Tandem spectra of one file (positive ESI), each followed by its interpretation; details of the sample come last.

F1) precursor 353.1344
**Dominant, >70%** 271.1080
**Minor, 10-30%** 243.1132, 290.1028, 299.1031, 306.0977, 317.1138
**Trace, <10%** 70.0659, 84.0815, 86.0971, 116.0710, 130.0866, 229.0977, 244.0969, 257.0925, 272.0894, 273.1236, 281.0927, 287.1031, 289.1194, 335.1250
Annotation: Composition C16H21N2O7+; not identified further. Confidence 0.93. RT 8.9 min.

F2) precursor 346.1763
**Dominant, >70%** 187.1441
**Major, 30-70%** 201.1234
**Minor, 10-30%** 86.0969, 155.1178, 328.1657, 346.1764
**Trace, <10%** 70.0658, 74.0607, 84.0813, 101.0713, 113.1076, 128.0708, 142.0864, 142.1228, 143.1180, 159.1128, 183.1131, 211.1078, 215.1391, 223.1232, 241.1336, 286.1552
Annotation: Ion C18H24N3O4+, likely [M+H]+ of C18H23N3O4; structure open. Confidence 0.86. RT 8.9 min.
Possible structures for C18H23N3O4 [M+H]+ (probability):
- CC(=O)NC(CCCCNCC(=O)c1c[nH]c2ccccc12)C(=O)O (in silico), p=13%
- other, p=87%

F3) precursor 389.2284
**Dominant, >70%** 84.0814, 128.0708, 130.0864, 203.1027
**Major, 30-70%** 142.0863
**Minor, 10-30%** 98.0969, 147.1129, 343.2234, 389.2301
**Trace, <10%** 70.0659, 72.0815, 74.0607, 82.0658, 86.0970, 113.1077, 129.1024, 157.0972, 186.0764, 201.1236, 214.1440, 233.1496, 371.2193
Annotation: Ion C18H33N2O7+, likely [M+H]+ of C18H32N2O7; structure open. Class: Carboxylic acids and derivatives. Confidence 0.95. RT 9.0 min.

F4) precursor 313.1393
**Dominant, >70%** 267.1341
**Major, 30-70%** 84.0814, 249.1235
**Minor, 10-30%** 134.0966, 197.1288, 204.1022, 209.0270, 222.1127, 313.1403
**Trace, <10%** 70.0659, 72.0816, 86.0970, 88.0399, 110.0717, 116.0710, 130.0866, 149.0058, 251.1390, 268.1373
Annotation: Ion formula probably C14H21N2O6+. Confidence 0.58. RT 9.0 min.
Possible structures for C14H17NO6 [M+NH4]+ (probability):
- 2-[[(1R)-1-carboxy-2-phenylethyl]amino]pentanedioic acid, O=C(O)CCC(NC(Cc1ccccc1)C(=O)O)C(=O)O, p=12%
- other, p=88%

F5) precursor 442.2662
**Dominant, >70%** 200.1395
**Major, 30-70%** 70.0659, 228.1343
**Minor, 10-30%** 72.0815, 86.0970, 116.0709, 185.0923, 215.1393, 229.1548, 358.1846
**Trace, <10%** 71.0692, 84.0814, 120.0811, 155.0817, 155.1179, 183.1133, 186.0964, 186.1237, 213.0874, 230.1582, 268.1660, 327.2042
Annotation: Fragment formulas: 229.1548 C11H21N2O3+, 228.1343 C10H18N3O3+, 200.1395 C9H18N3O2+, 116.0709 C5H10NO2+, 72.0815 C4H10N+, 70.0659 C4H8N+. Ion C20H36N5O6+, likely [M+H]+ of C20H35N5O6; structure open. Confidence 0.98. RT 9.0 min.

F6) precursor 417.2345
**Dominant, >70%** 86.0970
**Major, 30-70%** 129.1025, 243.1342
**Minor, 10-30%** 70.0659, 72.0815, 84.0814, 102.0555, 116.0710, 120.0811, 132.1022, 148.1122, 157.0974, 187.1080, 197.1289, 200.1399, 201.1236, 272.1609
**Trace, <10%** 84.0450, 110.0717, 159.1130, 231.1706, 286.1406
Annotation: Ion C18H33N4O7+, likely [M+H]+ of C18H32N4O7; structure open. Confidence 0.93. RT 9.0 min.

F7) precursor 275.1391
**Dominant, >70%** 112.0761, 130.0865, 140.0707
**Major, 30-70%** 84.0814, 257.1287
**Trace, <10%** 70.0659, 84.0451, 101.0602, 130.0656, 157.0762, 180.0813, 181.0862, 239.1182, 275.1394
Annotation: Ion C15H19N2O3+, likely [M+H]+ of C15H18N2O3; structure open. Confidence 0.96. RT 9.0 min.
Possible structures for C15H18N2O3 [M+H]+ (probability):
- O=C(O)CCCCNCC(=O)c1c[nH]c2ccccc12 (in silico), p=10%
- other, p=90%

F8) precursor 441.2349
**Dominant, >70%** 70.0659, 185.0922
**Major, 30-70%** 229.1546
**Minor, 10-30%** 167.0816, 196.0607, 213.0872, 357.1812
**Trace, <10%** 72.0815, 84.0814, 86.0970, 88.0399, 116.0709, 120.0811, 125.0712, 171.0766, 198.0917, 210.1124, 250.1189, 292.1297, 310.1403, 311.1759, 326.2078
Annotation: Ion C20H33N4O7+, likely [M+H]+ of C20H32N4O7; structure open. Class: Polypeptides. Confidence 1.00. RT 9.0 min.

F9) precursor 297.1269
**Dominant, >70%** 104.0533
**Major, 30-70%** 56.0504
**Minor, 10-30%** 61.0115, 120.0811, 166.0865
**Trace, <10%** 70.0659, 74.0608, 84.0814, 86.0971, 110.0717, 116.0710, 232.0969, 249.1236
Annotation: Putatively H-Met-Phe-OH (C14H20N2O3S, [M+H]+): CSCCC(N)C(=O)NC(Cc1ccccc1)C(=O)O. Compound class: Organic acids and derivatives / Carboxylic acids and derivatives. RT 9.0 min.

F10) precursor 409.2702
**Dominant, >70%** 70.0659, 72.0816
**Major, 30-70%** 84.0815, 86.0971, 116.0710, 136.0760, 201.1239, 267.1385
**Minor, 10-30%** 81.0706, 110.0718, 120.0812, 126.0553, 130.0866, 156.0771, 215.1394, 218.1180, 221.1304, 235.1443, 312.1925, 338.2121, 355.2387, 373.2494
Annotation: Assigned ions: 201.1239 C9H17N2O3+, 116.0710 C5H10NO2+, 86.0971 C5H12N+, 84.0815 C5H10N+, 72.0816 C4H10N+, 70.0659 C4H8N+. Ion C22H37N2O5+, likely [M+H]+ of C22H36N2O5; structure open. Confidence 0.81. RT 9.0 min.

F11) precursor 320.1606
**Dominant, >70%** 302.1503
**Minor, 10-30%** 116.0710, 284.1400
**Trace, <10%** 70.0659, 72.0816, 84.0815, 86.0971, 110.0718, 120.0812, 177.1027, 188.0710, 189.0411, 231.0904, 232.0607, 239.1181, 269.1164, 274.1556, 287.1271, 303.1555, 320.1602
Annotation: Ion C16H22N3O4+, likely [M+H]+ of C16H21N3O4; structure open. Confidence 0.90. RT 9.0 min.
Possible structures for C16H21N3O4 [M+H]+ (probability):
- Gly-Phe-Pro, NCC(=O)NC(Cc1ccccc1)C(=O)N1CCCC1C(=O)O, p=35%
- Phe-Gly-Pro, NC(Cc1ccccc1)C(=O)NCC(=O)N1CCCC1C(=O)O, p=8%
- other, p=57%

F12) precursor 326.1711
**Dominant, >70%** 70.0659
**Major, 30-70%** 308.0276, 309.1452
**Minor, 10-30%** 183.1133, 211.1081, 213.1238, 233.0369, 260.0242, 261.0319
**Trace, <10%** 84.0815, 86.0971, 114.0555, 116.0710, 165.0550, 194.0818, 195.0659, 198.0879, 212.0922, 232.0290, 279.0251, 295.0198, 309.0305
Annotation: Ion C15H24N3O5+, likely [M+H]+ of C15H23N3O5; structure open. Confidence 0.96. RT 9.0 min.

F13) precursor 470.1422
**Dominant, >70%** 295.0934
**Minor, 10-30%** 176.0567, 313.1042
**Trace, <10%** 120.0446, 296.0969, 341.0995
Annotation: Peaks explained: 341.0995 C15H13N6O4+, 120.0446 C7H6NO+. Ion C20H20N7O7+, likely [M+H]+ of C20H19N7O7; structure open. Class: Carboxylic acids and derivatives. Confidence 0.98. RT 9.0 min.
Possible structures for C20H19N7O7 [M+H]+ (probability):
- N=c1nc(O)c2nc(CN(C=O)c3ccc(C(=O)NC(CCC(=O)O)C(=O)O)cc3)cnc2[nH]1, p=45%
- other, p=55%

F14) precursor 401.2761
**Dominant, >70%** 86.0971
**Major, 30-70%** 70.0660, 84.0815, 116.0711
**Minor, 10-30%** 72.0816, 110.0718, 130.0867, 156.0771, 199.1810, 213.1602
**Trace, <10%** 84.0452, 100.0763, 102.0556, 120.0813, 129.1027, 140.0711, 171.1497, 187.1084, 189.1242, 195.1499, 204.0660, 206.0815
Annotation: Peaks explained: 86.0971 C5H12N+, 70.0660 C4H8N+. Ion C19H37N4O5+, likely [M+H]+ of C19H36N4O5; structure open. Confidence 0.95. RT 9.1 min.

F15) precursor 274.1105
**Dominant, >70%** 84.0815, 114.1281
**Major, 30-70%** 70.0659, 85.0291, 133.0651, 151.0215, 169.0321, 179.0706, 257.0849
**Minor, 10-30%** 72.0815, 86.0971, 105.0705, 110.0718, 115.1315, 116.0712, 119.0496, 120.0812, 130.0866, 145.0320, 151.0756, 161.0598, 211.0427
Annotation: Precursor ion composition C12H20NO4S+; no structure assigned. RT 9.1 min.

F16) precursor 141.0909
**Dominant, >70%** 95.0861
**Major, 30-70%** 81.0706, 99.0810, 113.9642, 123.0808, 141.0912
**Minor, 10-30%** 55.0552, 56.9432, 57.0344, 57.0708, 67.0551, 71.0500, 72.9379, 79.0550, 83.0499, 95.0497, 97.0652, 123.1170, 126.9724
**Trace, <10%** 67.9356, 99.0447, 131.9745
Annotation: Ion C8H13O2+, likely [M+H]+ of C8H12O2; structure open. Confidence 0.82. RT 9.1 min.

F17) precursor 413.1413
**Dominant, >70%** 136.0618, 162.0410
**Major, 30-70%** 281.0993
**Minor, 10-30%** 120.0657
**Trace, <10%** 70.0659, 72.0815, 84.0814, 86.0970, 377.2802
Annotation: [M+H]+, C15H20N6O8, CC(O)C(NC(=O)Nc1ncnc2c1ncn2C1OC(CO)C(O)C1O)C(=O)O, N6-Threonylcarbamoyladenosine [level 2] Isomers are not excluded. Compound class: Nucleosides, nucleotides, and analogues > Purine nucleosides. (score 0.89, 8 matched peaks). RT 9.1 min.

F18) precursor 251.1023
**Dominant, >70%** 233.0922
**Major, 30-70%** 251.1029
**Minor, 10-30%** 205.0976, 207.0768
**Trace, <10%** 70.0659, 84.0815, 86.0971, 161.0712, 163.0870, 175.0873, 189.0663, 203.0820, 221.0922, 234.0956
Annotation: Assigned ions: 233.0922 C12H13N2O3+, 207.0768 C10H11N2O3+, 205.0976 C11H13N2O2+, 203.0820 C11H11N2O2+, 84.0815 C5H10N+. Composition C12H15N2O4+; not identified further. Confidence 0.96. RT 9.1 min.

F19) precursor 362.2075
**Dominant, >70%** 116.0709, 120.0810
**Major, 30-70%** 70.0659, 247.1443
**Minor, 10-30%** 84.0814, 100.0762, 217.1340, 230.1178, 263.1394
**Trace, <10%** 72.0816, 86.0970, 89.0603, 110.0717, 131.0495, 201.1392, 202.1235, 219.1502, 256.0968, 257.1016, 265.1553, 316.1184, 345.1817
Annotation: Ion C19H28N3O4+, likely [M+H]+ of C19H27N3O4; structure open. Class: Carboxylic acids and derivatives. Confidence 0.97. RT 9.1 min.
Possible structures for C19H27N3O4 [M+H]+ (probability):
- NCCCCC(=O)NC(Cc1ccccc1)C(=O)N1CCCC1C(=O)O (in silico), p=17%
- Val-Phe-Pro, CC(C)C(N)C(=O)NC(Cc1ccccc1)C(=O)N1CCCC1C(=O)O, p=4%
- other, p=79%

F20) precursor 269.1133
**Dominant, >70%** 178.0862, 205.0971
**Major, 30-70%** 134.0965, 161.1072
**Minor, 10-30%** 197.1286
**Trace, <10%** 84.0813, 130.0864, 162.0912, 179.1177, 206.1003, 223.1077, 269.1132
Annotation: Ion C12H17N2O5+, likely [M+H]+ of C12H16N2O5; structure open. Class: Carboxylic acids and derivatives. Confidence 0.99. RT 9.2 min.
Possible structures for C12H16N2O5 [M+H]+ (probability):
- NC(CCCCn1c(C=O)ccc1C(=O)O)C(=O)O (in silico), p=18%
- other, p=82%

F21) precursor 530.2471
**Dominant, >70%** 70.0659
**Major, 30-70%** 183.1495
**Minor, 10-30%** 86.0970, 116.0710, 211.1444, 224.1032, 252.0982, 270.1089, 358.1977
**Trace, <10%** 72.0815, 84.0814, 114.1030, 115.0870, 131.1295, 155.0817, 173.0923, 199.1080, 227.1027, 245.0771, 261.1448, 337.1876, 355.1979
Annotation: Ion C22H36N5O10+, likely [M+H]+ of C22H35N5O10; structure open. Class: Polypeptides. Confidence 0.99. RT 9.2 min.

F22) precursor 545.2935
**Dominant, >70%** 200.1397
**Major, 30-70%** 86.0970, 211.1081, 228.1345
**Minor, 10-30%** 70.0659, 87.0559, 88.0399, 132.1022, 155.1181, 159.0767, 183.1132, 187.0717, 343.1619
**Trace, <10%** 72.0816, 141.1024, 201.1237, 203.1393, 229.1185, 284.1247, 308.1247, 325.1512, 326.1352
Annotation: Main product ions: 200.1397 C9H18N3O2+, 86.0970 C5H12N+. Ion C23H41N6O9+, likely [M+H]+ of C23H40N6O9; structure open. Class: Carboxylic acids and derivatives. Confidence 0.98. RT 9.2 min.

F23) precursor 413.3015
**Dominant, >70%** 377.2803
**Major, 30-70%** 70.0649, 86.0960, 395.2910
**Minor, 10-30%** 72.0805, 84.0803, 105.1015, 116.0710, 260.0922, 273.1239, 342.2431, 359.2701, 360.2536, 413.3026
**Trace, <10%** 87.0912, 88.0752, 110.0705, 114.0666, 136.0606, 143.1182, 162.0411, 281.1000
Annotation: Peaks explained: 395.2910 C22H39N2O4+, 377.2803 C22H37N2O3+, 86.0960 C5H12N+, 70.0649 C4H8N+. Ion C22H41N2O5+, likely [M+H]+ of C22H40N2O5; structure open. Confidence 0.94. RT 9.2 min.
Possible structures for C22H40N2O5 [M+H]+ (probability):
- CCCCCC(O)C=CC1C(O)CC(O)C1CC(=O)CCC(=O)NCCCCN (in silico), p=9%
- CCCCCC(O)C=CC1OC(O)CC(O)C1CC=CCC(=O)NCCCCN (in silico), p=4%
- other, p=87%

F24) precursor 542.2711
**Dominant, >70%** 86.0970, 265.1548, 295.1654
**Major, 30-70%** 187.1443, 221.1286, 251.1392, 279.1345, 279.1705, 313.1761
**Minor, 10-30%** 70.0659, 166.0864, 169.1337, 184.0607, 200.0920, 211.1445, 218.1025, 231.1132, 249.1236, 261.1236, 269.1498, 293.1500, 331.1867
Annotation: Fragments: 295.1654 C15H23N2O4+, 265.1548 C14H21N2O3+, 86.0970 C5H12N+. Ion C25H40N3O10+, likely [M+H]+ of C25H39N3O10; structure open. Class: Carboxylic acids and derivatives. Confidence 0.93. RT 9.2 min.
Possible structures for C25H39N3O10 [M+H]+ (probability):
- CC(C)CC(NC(=O)C(NCC(=O)C(O)C(O)C(O)CO)C(C)O)C(=O)NC(Cc1ccccc1)C(=O)O (in silico), p=16%
- CCC(C)C(NC(=O)C(NCC(=O)C(O)C(O)C(O)CO)C(C)O)C(=O)NC(Cc1ccccc1)C(=O)O (in silico), p=3%
- other, p=81%

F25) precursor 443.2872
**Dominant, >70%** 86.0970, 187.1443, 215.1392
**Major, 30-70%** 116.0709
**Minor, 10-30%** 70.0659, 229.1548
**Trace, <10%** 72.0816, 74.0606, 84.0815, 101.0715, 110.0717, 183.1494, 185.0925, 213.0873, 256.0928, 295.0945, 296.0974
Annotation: Assigned ions: 229.1548 C11H21N2O3+, 215.1392 C10H19N2O3+, 187.1443 C9H19N2O2+, 116.0709 C5H10NO2+, 86.0970 C5H12N+, 70.0659 C4H8N+. Ion C21H39N4O6+, likely [M+H]+ of C21H38N4O6; structure open. Confidence 0.98. RT 9.2 min.
Possible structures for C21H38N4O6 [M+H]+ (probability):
- CCC(C)C(NC(=O)C(N)C(C)O)C(=O)NC(C(=O)N1CCCC1C(=O)O)C(C)CC (in silico), p=7%
- CCC(C)C(NC(=O)C(N)C(C)O)C(=O)NC(CC(C)C)C(=O)N1CCCC1C(=O)O (in silico), p=4%
- other, p=89%

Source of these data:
Source given for the study: C57BL/6
Mass spectrometer: Q-Exactive
Study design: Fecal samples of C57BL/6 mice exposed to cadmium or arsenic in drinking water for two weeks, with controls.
Method: nanoLC Q-Exactive positive DDA
Data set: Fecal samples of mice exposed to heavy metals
